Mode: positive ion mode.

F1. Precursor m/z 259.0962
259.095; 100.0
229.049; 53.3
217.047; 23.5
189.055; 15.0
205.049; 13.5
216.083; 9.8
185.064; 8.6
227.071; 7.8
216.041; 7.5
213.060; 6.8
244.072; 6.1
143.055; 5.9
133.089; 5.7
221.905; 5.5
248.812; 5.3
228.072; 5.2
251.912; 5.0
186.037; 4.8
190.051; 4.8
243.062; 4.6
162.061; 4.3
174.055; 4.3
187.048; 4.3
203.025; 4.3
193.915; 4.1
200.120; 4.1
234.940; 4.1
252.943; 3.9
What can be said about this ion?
Ion formula C15H15O4+; adduct and structure open. tR 11.2 min.
Possible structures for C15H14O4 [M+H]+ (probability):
  Alloxanthoxyletin, COc1cc2oc(=O)ccc2c2c1C=CC(C)(C)O2 8%
  5-Methoxyseselin, COc1cc2c(c3oc(=O)ccc13)C=CC(C)(C)O2 8%
  4-methoxy-8,8-dimethylpyrano[2,3-f]chromen-2-one, COc1cc(=O)oc2c3c(ccc12)OC(C)(C)C=C3 5%
  other 79%
Peak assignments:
  189.055 = C11H9O3+ (C4H6O lost)
  205.049 = C11H9O4+ (C4H6 lost)
  217.047 = C12H9O4+ (C3H6 lost)
  227.071 = C14H11O3+ (CH4O lost)
  229.049 = C13H9O4+ (C2H6 lost)
  259.095 = C15H15O4+ (precursor)

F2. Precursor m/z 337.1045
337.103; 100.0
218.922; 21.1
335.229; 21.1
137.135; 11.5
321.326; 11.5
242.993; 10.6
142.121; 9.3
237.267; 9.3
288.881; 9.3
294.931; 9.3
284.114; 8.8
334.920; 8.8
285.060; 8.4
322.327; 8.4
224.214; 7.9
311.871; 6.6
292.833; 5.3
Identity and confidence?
Unknown. tR 11.6 min.

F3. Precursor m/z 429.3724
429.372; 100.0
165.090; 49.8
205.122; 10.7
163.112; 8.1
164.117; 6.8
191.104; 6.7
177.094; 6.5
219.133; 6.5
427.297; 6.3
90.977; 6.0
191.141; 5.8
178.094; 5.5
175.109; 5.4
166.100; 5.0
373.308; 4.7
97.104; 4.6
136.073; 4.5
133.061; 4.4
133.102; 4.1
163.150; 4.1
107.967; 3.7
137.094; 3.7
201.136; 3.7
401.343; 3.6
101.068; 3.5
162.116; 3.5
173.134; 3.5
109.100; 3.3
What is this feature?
Ion formula C29H49O2+; adduct and structure open. tR 12.6 min.
Peak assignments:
  133.102 = C10H13+
  163.112 = C11H15O+
  165.090 = C10H13O2+
  205.122 = C13H17O2+
  373.308 = C25H41O2+ (C4H8 lost)
  401.343 = C27H45O2+ (C2H4 lost)
  429.372 = C29H49O2+ (precursor)

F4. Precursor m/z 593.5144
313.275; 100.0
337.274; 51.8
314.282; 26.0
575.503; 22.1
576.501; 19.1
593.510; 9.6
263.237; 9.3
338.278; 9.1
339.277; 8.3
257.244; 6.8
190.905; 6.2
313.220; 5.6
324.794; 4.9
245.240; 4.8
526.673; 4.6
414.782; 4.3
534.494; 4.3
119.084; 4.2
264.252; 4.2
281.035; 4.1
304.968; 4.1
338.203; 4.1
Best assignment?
Ion C37H69O5+, likely [M+H]+ of C37H68O5; structure open. tR 12.7 min.
Peak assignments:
  119.084 = C9H11+
  263.237 = C18H31O+
  313.275 = C19H37O3+
  337.274 = C21H37O3+
  575.503 = C37H67O4+ (H2O lost)
  593.510 = C37H69O5+ (precursor)

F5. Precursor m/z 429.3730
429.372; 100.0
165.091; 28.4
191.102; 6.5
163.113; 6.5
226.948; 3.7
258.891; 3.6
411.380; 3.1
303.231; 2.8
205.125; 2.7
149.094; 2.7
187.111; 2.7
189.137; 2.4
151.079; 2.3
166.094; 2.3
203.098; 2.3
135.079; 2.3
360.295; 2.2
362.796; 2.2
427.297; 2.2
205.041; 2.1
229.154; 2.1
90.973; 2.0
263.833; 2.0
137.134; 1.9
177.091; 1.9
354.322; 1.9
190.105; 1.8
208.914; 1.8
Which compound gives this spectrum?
Ion formula C29H49O2+; adduct and structure open. tR 12.8 min.
Peak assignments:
  135.079 = C9H11O+
  137.134 = C10H17+
  163.113 = C11H15O+
  165.091 = C10H13O2+
  177.091 = C11H13O2+
  187.111 = C13H15O+
  303.231 = C20H31O2+ (C9H18 lost)
  429.372 = C29H49O2+ (precursor)

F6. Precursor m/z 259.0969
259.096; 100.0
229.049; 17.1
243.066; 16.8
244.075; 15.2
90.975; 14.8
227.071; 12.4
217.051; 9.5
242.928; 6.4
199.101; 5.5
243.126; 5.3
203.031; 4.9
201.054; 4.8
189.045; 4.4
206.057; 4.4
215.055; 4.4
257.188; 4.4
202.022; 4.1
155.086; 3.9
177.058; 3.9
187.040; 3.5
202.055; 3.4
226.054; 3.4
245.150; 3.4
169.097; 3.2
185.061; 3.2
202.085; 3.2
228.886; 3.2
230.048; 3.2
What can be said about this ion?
Ion formula C15H15O4+; adduct and structure open. tR 12.9 min.
Possible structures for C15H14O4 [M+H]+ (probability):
  Xanthoxyletin, COc1c2c(cc3oc(=O)ccc13)OC(C)(C)C=C2 25%
  Alloxanthoxyletin, COc1cc2oc(=O)ccc2c2c1C=CC(C)(C)O2 8%
  C=C(C)C=Cc1c(O)cc2oc(=O)ccc2c1OC (in silico) 3%
  other 64%
Peak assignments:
  155.086 = C12H11+ (C3H4O4 lost)
  185.061 = C12H9O2+ (C3H6O2 lost)
  187.040 = C11H7O3+ (C4H8O lost)
  201.054 = C12H9O3+ (C3H6O lost)
  217.051 = C12H9O4+ (C3H6 lost)
  227.071 = C14H11O3+ (CH4O lost)
  229.049 = C13H9O4+ (C2H6 lost)
  243.066 = C14H11O4+ (CH4 lost)
  259.096 = C15H15O4+ (precursor)

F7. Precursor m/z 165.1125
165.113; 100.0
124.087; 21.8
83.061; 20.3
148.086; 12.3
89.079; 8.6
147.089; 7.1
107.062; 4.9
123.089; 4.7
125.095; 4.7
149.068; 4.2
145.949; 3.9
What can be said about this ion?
Ion formula C8H13N4+; adduct and structure open. tR 14.6 min.
Peak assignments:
  83.061 = C4H7N2+ (C4H6N2 lost)
  107.062 = C6H7N2+ (C2H6N2 lost)
  124.087 = C6H10N3+ (C2H3N lost)
  148.086 = C8H10N3+ (NH3 lost)
  165.113 = C8H13N4+ (precursor)

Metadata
Species: Citrus sinensis
Mass spectrometer: maXis 4G
Preparation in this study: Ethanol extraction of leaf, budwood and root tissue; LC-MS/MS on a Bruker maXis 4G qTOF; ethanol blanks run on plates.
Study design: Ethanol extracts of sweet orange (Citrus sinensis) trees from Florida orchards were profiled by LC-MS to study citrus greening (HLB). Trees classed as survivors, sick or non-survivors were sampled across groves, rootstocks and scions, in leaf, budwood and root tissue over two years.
Sample: extract: ethanol
Data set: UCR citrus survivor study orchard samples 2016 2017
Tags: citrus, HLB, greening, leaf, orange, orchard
